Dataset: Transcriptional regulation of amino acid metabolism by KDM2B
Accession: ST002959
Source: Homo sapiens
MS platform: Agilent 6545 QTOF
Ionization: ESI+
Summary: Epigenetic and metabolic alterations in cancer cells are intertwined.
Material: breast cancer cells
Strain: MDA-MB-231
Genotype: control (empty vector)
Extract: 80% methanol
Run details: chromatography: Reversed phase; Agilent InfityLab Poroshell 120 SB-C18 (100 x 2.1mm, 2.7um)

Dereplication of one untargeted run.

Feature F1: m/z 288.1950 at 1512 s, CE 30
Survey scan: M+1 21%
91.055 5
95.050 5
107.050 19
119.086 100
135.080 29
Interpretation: Likely formula C18H22O2 ([M+NH4]+, ion C18H26NO2+). Class: Benzene and substituted derivatives. Confidence 0.98.
Chance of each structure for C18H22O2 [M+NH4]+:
  Dicumyl peroxide, CC(C)(OOC(C)(C)c1ccccc1)c1ccccc1 10%
  other 90%

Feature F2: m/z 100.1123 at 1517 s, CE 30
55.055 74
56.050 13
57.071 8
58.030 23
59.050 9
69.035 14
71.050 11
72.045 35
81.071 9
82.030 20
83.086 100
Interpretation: Likely formula C6H13N ([M+H]+, ion C6H14N+). Confidence 0.96.
Chance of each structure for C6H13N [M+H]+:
  Cyclohexylamine, NC1CCCCC1 43%
  other 57%

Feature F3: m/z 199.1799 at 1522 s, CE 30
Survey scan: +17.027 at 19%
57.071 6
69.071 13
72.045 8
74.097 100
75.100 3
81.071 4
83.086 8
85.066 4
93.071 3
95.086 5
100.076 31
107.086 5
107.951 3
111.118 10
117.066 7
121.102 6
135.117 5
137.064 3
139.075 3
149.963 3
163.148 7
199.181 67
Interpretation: Fragments: 111.118 C8H15+, 100.076 C5H10NO+, 74.097 C4H12N+, 69.071 C5H9+. Likely formula C11H22N2O ([M+H]+, ion C11H23N2O+). Class: Organic carbonic acids and derivatives. Confidence 0.96.
Chance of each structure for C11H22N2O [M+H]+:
  3-cyclohexyl-1,1-diethylurea, CCN(CC)C(=O)NC1CCCCC1 27%
  other 73%

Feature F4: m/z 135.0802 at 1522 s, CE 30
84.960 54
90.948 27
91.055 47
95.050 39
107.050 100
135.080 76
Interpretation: Fragment formulas: 107.050 C7H7O+, 95.050 C6H7O+, 91.055 C7H7+. Composition C9H11O+; not identified further. Confidence 1.00.

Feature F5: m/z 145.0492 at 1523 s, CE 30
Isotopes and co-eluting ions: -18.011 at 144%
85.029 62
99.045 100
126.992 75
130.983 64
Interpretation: Composition C6H9O4+; not identified further. Confidence 0.99.
